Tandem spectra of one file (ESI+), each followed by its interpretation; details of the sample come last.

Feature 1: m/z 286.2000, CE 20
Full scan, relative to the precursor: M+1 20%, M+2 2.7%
strong (>30%): 60.0808 [C3H10N+] 85.0283 [C4H5O2+] 286.2008 [precursor]
medium (5-30%): 55.0542 [C4H7+] 57.0327 [C3H5O+] 227.1276 [C12H19O4+]
weak (<5%): 44.0494 69.0680 86.0315 97.1008 [C7H13+] 144.1023 [C7H14NO2+]
-> Level 3: CAR 8:1 | C15H27NO4 | [M+H]+. Retention time: 7.9 min.

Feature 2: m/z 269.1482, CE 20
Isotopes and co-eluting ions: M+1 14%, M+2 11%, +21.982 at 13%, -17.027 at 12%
strong (>30%): 53.0384 [C4H5+] 55.0538 [C4H7+] 67.0536 [C5H7+] 81.0695 [C6H9+] 84.0449 [C4H6NO+] 95.0859 [C7H11+] 130.0492 [C5H8NO3+] 147.0760 [C5H11N2O3+]
medium (5-30%): 41.0393 [C3H5+] 43.0180 [C2H3O+] 45.0329 [C2H5O+] 55.0175 [C3H3O+] 55.0253 56.0496 [C3H6N+] 56.0578 59.0497 [C3H7O+] 60.0430 71.0848 [C5H11+] 82.0728 96.0505 96.0883 101.0709 [C4H9N2O+] 108.0513 123.0814 129.0664 130.0787 133.0582 135.0812 140.1061 [C8H14NO+] 147.0947 156.0843 163.0733 204.1097 251.1375 [C13H19N2O3+] 252.1241 254.1045
-> Likely formula C13H20N2O4 ([M+H]+, ion C13H21N2O4+). Likely class: Carboxylic acids and derivatives. Retention time: 7.9 min.

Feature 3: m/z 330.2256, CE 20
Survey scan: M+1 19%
strong (>30%): 55.0536 [C4H7+] 60.0801 [C3H10N+] 85.0283 [C4H5O2+] 330.2265 [precursor]
medium (5-30%): 43.0172 [C2H3O+] 43.0544 [C3H7+] 45.0340 [C2H5O+] 46.0646 [C2H8N+] 54.0422 56.0573 57.0336 [C3H5O+] 57.0699 [C4H9+] 60.0903 61.0847 67.0529 77.0393 79.0540 [C6H7+] 93.0686 [C7H9+] 123.1164 [C9H15+] 141.1263 [C9H17O+] 144.1006 [C7H14NO2+] 145.0499 [C6H9O4+] 145.1003 [C11H13+] 149.1299 153.0912 [C9H13O2+] 153.1263 [C10H17O+] 157.0503 157.1013 [C12H13+] 169.1231 171.1362 184.1152 188.1208 199.1479 [C15H19+] 201.1220 253.1413 270.1929
-> acylcarnitine; CAR 10:1;O; C17H31NO5; [M+H]+. The places of the oxygens and of any double bond are not determined. Retention time: 7.9 min.

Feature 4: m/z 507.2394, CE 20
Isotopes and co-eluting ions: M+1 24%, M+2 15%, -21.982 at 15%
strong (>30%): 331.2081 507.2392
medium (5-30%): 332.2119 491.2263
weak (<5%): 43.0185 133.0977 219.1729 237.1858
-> Not annotated. Retention time: 7.9 min.

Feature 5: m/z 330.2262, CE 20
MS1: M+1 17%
strong (>30%): 85.0281 [C4H5O2+] 169.1220 [C10H17O2+] 330.2269 [precursor]
medium (5-30%): 43.0178 [C2H3O+] 57.0696 [C4H9+] 60.0808 [C3H10N+] 109.1010 [C8H13+] 141.1273 [C9H17O+] 157.0491 [C7H9O4+] 170.1254 253.1419 [C14H21O4+] 271.1526 [C14H23O5+]
weak (<5%): 41.0387 [C3H5+] 43.0541 [C3H7+] 46.0637 48.9894 55.0540 [C4H7+] 57.0331 [C3H5O+] 58.0647 [C3H8N+] 70.0633 71.0495 [C4H7O+] 81.0702 [C6H9+] 105.0688 [C8H9+] 123.1160 [C9H15+] 127.0759 135.0457 142.1295 144.1015 [C7H14NO2+] 147.1170 [C11H15+] 149.0581 151.1122 151.1313 191.0680 194.0884 248.1358 272.1563
-> CAR 10:1;O, C17H31NO5, [M+H]+; acylcarnitine by its class-specific fragments. Only the carbons, unsaturation and extra oxygens of the chain are known. Retention time: 7.8 min.

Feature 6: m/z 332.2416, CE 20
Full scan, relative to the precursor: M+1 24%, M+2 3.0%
strong (>30%): 60.0810 [C3H10N+] 85.0277 [C4H5O2+] 332.2414 [precursor]
medium (5-30%): 41.0390 [C3H5+] 43.0185 [C2H3O+] 43.0549 [C3H7+] 55.0537 [C4H7+] 57.0331 [C3H5O+] 60.0901 61.0861 69.0703 [C5H9+] 71.0863 105.0697 [C8H9+] 106.0731 116.0605 119.0852 [C9H11+] 123.0436 [C7H7O2+] 131.0860 135.0241 135.1154 [C10H15+] 144.1008 [C7H14NO2+] 153.1252 154.1301 155.0870 155.1054 [C9H15O2+] 160.0505 171.1374 [C10H19O2+] 180.1003 [C10H14NO2+] 181.0859 [C10H13O3+] 195.1145 243.1400 255.1570 277.0881 297.1865 313.1755 316.1179
-> [M+H]+ of CAR 10:0;O, C17H33NO5 (rule-based lipid annotation). Retention time: 7.9 min.

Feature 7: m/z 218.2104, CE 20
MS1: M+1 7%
strong (>30%): 43.0541 [C3H7+] 218.2108 [precursor]
medium (5-30%): 41.0395 42.0334 [C2H4N+] 43.0175 [C2H3O+] 44.0490 [C2H6N+] 45.0331 [C2H5O+] 55.0171 [C3H3O+] 57.0696 [C4H9+] 70.0644 [C4H8N+] 71.0856 [C5H11+] 88.0744 [C4H10NO+] 125.0941 128.0598 200.2003 [C12H26NO+]
weak (<5%): 42.0499 44.0596 53.0023 55.0533 [C4H7+] 56.0475 58.0660 62.0606 [C2H8NO+] 67.0543 [C5H7+] 67.0619 67.9877 86.0960 [C5H12N+] 93.0699 [C7H9+] 95.0483 102.0902 [C5H12NO+] 106.0868 [C4H12NO2+] 133.1019 143.0501 144.0537 155.0849 174.1854 [C10H24NO+] 177.0924
-> The ion is C12H28NO2+. Likely class: Organonitrogen compounds. Retention time: 7.9 min.

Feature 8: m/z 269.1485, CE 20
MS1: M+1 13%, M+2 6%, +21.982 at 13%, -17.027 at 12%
strong (>30%): 55.0541 [C4H7+] 67.0541 [C5H7+] 81.0699 [C6H9+] 84.0439 [C4H6NO+] 130.0501 [C5H8NO3+]
medium (5-30%): 41.0387 [C3H5+] 43.0404 44.0128 [CH2NO+] 53.0390 [C4H5+] 56.0493 [C3H6N+] 59.0518 66.0336 [C4H4N+] 83.0601 [C4H7N2+] 85.0279 [C4H5O2+] 85.0481 91.0541 [C7H7+] 95.0851 [C7H11+] 95.0946 101.0681 107.0515 108.0519 123.0798 [C8H11O+] 129.0657 [C5H9N2O2+] 130.0768 131.0702 133.1018 140.1041 147.0770 159.1177 187.1109 222.1205
weak (<5%): 56.0573 109.0555 121.0276 [C7H5O2+] 171.0443 252.0995
-> Likely formula C13H20N2O4 ([M+H]+, ion C13H21N2O4+). Likely class: Carboxylic acids and derivatives. Retention time: 7.9 min.

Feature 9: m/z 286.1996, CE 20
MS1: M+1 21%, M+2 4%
strong (>30%): 55.0542 [C4H7+] 60.0808 [C3H10N+] 85.0281 [C4H5O2+] 286.1993 [precursor]
medium (5-30%): 57.0332 [C3H5O+] 227.1266 [C12H19O4+]
weak (<5%): 41.0383 [C3H5+] 43.0185 44.0492 46.0660 57.0690 [C4H9+] 58.0650 61.0844 69.0714 84.0799 86.0301 97.1009 228.1312 241.1559
-> Level 3: CAR 8:1 | C15H27NO4 | [M+H]+. Retention time: 7.9 min.

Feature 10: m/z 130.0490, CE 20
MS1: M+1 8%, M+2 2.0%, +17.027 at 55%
strong (>30%): 50.0153 [C4H2+•] 51.0230 [C4H3+] 53.0383 [C4H5+]
medium (5-30%): 41.0380 [C3H5+] 52.0263 53.0012 [C3HO+] 53.0505 56.0496 [C3H6N+] 84.0443 [C4H6NO+] 103.0528 103.0767
-> Likely formula C5H7NO3 ([M+H]+, ion C5H8NO3+). Likely class: Carboxylic acids and derivatives. Retention time: 7.8 min.

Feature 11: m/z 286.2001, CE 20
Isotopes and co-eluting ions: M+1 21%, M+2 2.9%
strong (>30%): 60.0803 [C3H10N+] 85.0283 [C4H5O2+] 286.2000 [precursor]
medium (5-30%): 55.0539 [C4H7+] 57.0330 [C3H5O+] 144.1012 [C7H14NO2+] 227.1270 [C12H19O4+]
weak (<5%): 81.0698 86.0318 97.1009 125.0960 [C8H13O+]
-> CAR 8:1, C15H27NO4, [M+H]+; acylcarnitine by its class-specific fragments. Retention time: 7.9 min.

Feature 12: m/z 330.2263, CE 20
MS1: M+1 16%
strong (>30%): 43.0178 [C2H3O+] 55.0537 [C4H7+] 60.0804 [C3H10N+] 85.0280 [C4H5O2+] 153.0905 [C9H13O2+] 330.2277 [precursor]
medium (5-30%): 41.0380 [C3H5+] 44.0214 55.0184 [C3H3O+] 57.0348 58.0361 58.0662 61.0848 71.0871 81.0695 [C6H9+] 83.0853 [C6H11+] 91.0540 [C7H7+] 103.0541 [C8H7+] 105.0694 [C8H9+] 107.0846 [C8H11+] 109.1025 111.0794 [C7H11O+] 128.0601 130.0488 [C5H8NO3+] 135.1162 [C10H15+] 141.0154 141.1254 147.0777 157.0486 [C7H9O4+] 159.0258 169.1195 184.0964 [C9H14NO3+] 195.1003 251.0944 253.1425 [C14H21O4+] 255.1582 [C14H23O4+]
-> CAR 10:1;O, C17H31NO5, [M+H]+; acylcarnitine by its class-specific fragments. Only the carbons, unsaturation and extra oxygens of the chain are known. Retention time: 7.9 min.

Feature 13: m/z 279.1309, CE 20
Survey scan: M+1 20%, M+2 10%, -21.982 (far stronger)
strong (>30%): 43.0176 [C2H3O+] 53.0377 [C4H5+] 55.0167 [C3H3O+] 56.0487 [C3H6N+] 56.9655 57.0535 67.0539 [C5H7+] 77.0365 103.0517 105.0672 117.0698 [C9H9+] 117.9356 120.0509 120.0789 123.1154 [C9H15+] 141.0676 146.0926 [C8H13NNa+] 149.0587 [C9H9O2+] 151.0368 [C6H8NaO3+] 155.0613 155.0872 158.0605 164.9838 169.0972 175.1220 [C11H15N2+] 176.1115 183.0653 [C9H11O4+] 190.1114 191.0689 [C11H11O3+] 192.0953 193.1207 [C12H17O2+] 199.0847 215.0799 233.1248 [C11H18N2NaO2+] 234.1088 [C11H17NNaO3+] 279.1310 [precursor]
-> The ion is C12H20N2NaO4+. Likely class: Carboxylic acids and derivatives. This ion alone may not settle the call. Retention time: 7.8 min.

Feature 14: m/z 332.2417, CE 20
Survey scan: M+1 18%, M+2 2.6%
strong (>30%): 60.0808 [C3H10N+] 85.0282 [C4H5O2+] 332.2429 [precursor]
medium (5-30%): 41.0397 43.0176 [C2H3O+] 43.0571 45.0336 [C2H5O+] 53.0392 [C4H5+] 55.0177 [C3H3O+] 55.0545 [C4H7+] 57.0337 [C3H5O+] 57.0698 [C4H9+] 61.0839 67.0170 [C4H3O+] 67.0538 [C5H7+] 69.0698 [C5H9+] 86.0304 115.0737 129.0783 135.0787 135.1172 [C10H15+] 141.0676 142.0629 153.1267 [C10H17O+] 155.0842 [C12H11+] 155.1055 [C9H15O2+] 171.1372 [C10H19O2+] 172.1167 195.1121 199.1475 [C15H19+] 243.1393 255.1609 257.1558 273.1183 313.1793 315.1929
-> acylcarnitine; CAR 10:0;O; C17H33NO5; [M+H]+. Retention time: 7.9 min.

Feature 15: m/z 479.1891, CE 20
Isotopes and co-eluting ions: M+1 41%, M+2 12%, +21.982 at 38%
strong (>30%): 107.0488 [C7H7O+] 147.0792 [C10H11O+] 267.1359 [C18H19O2+]
medium (5-30%): 45.0337 [C2H5O+] 117.0702 [C9H9+] 121.0646 [C8H9O+] 131.0852 [C10H11+] 133.0644 [C9H9O+] 135.0795 [C9H11O+] 141.0698 [C11H9+] 159.0272 159.0802 [C11H11O+] 161.0954 [C11H13O+] 173.0949 [C12H13O+] 203.0708 207.1001 [C12H15O3+] 267.1583 [C15H23O4+] 268.1404 285.1485 [C18H21O3+]
weak (<5%): 53.0386 [C4H5+] 55.0541 108.0590 108.0801 123.0079 129.1024 132.0542 132.0848 145.0651 [C10H9O+] 161.0568 204.0701 208.1070 217.0830 233.1177 249.1107 287.0854 303.1192
-> Likely formula C24H30O10 ([M+H]+, ion C24H31O10+). Likely class: Lignan glycosides. Retention time: 7.9 min.
Candidates for C24H30O10 [M+H]+, with the chance of each: Enterodiol glucuronide, O=C(O)C1OC(Oc2cccc(CC(CO)C(CO)Cc3cccc(O)c3)c2)C(O)C(O)C1O: 0.11 | none of these: 0.89

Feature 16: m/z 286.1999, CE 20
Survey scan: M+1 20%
strong (>30%): 60.0805 [C3H10N+] 85.0282 [C4H5O2+] 286.2004 [precursor]
medium (5-30%): 55.0540 [C4H7+] 144.1017 [C7H14NO2+] 227.1272 [C12H19O4+]
weak (<5%): 43.0175 57.0329 [C3H5O+] 61.0838 69.0695 86.0313 97.1007 [C7H13+] 125.0946 228.1309
-> [M+H]+ of CAR 8:1, C15H27NO4 (rule-based lipid annotation). Retention time: 7.9 min.

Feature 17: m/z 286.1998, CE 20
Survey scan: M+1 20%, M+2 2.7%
strong (>30%): 60.0807 [C3H10N+] 85.0282 [C4H5O2+] 286.2007 [precursor]
medium (5-30%): 55.0540 [C4H7+] 227.1270 [C12H19O4+]
weak (<5%): 57.0336 86.0312 97.1006 144.1013 228.1311
-> Lipid: CAR 8:1 (C15H27NO4, [M+H]+). Retention time: 7.9 min.

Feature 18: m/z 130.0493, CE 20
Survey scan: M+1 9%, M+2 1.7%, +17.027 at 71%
strong (>30%): 51.0228 [C4H3+] 53.0388 [C4H5+] 53.0461
medium (5-30%): 42.0365 43.0176 [C2H3O+] 50.0150 [C4H2+•] 55.0180 [C3H3O+] 56.0489 [C3H6N+] 60.0440 [C2H6NO+] 61.0064 84.0449 [C4H6NO+] 91.0719 103.0565
weak (<5%): 62.0569 74.9470 114.1229
-> The ion is C5H8NO3+. Retention time: 7.8 min.

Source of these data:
Organism or sample type: Homo sapiens
Instrument: Bruker TIMS tof MS
Material: urine
Extract: FASP residue (concentrate)
Sample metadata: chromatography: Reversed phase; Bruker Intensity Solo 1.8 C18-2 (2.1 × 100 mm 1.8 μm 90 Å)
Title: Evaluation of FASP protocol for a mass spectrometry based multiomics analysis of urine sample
